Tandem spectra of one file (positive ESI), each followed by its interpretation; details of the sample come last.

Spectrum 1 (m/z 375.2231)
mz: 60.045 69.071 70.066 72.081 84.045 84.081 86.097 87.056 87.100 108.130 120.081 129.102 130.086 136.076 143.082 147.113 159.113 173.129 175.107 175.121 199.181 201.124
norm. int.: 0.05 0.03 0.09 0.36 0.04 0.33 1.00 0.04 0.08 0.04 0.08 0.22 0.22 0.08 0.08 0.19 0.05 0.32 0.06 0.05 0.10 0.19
ion: [C2H6NO+] - [C4H8N+] [C4H10N+] - [C5H10N+] [C5H12N+] [C3H7N2O+] - - [C8H10N+] [C6H13N2O+] [C6H12NO2+] [C8H10NO+] [C6H11N2O2+] [C6H15N2O2+] [C7H15N2O2+] [C8H17N2O2+] [C7H15N2O3+] - [C11H23N2O+] [C9H17N2O3+]
ID: Ion C16H31N4O6+, likely [M+H]+ of C16H30N4O6; structure open. Likely class: Polypeptides. Retention 1.5 min.

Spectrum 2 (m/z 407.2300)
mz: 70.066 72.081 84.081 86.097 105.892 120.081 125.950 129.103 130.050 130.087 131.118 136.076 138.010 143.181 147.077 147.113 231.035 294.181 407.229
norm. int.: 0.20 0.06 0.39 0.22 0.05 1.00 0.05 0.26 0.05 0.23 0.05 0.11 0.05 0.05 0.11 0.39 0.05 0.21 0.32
ion: [C4H8N+] [C4H10N+] [C5H10N+] [C5H12N+] - [C8H10N+] - [C6H13N2O+] [C5H8NO3+] [C6H12NO2+] [C6H15N2O+] [C8H10NO+] - - [C5H11N2O3+] [C6H15N2O2+] - [C15H24N3O3+] [C20H31N4O5+ (precursor)]
ID: Ion C20H31N4O5+, likely [M+H]+ of C20H30N4O5; structure open. Likely class: Polypeptides. Retention 1.6 min.
Structure candidates for C20H30N4O5 [M+H]+, most likely first: CC(=O)NC(C)C(=O)NC(Cc1ccccc1)C(=O)NC(CCCCN)C(=O)O (in silico): 22% | other: 78%

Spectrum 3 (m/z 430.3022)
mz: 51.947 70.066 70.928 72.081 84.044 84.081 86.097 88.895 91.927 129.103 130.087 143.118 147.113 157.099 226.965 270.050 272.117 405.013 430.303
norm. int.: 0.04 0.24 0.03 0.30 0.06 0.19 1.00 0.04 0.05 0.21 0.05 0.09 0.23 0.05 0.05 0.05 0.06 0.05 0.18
ion: - [C4H8N+] - [C4H10N+] [C4H6NO+] [C5H10N+] [C5H12N+] - - [C6H13N2O+] [C6H12NO2+] [C7H15N2O+] [C6H15N2O2+] - - - - - [C20H40N5O5+ (precursor)]
ID: Ion C20H40N5O5+, likely [M+H]+ of C20H39N5O5; structure open. Likely class: Polypeptides. Retention 1.6 min.

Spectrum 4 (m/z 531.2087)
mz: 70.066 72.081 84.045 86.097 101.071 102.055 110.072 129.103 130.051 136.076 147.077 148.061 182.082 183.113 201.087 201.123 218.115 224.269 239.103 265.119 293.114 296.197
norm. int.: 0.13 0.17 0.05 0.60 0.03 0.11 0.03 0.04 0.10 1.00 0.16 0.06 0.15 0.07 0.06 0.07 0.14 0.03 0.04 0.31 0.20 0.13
ion: [C4H8N+] [C4H10N+] [C4H6NO+] [C5H12N+] - [C4H8NO2+] - [C6H13N2O+] [C5H8NO3+] [C8H10NO+] [C5H11N2O3+] [C5H10NO4+] [C9H12NO3+] [C9H15N2O2+] [C8H13N2O4+] [C9H17N2O3+] [C8H16N3O4+] - [C11H15N2O4+] [C13H17N2O4+] [C14H17N2O5+] [C15H26N3O3+]
ID: Ion C25H31N4O9+, likely [M+H]+ of C25H30N4O9; structure open. Retention 1.7 min.
Structure candidates for C25H30N4O9 [M+H]+, most likely first: NC(Cc1ccc(O)cc1)C(=O)NC(CCC(=O)O)C(=O)NCC(=O)NC(Cc1ccc(O)cc1)C(=O)O (in silico): 21% | other: 79%

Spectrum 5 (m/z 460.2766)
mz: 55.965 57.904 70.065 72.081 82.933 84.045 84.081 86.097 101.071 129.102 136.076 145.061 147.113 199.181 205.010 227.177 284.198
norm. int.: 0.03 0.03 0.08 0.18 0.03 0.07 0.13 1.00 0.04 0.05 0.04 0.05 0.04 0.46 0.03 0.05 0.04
ion: - - [C4H8N+] [C4H10N+] - [C4H6NO+] [C5H10N+] [C5H12N+] - [C6H13N2O+] [C8H10NO+] [C5H9N2O3+] - [C11H23N2O+] - - [C14H26N3O3+]
ID: Ion C20H38N5O7+, likely [M+H]+ of C20H37N5O7; structure open. Likely class: Polypeptides. Retention 1.9 min.

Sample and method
Organism or sample type: Mus musculus
MS platform: Q Exactive
Preparation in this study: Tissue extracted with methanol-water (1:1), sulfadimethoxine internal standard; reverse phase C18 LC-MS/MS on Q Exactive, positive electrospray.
Extract: methanol-water (1:1)
Method: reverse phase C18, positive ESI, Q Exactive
Title: ABX 3D Mouse Plates 1-16
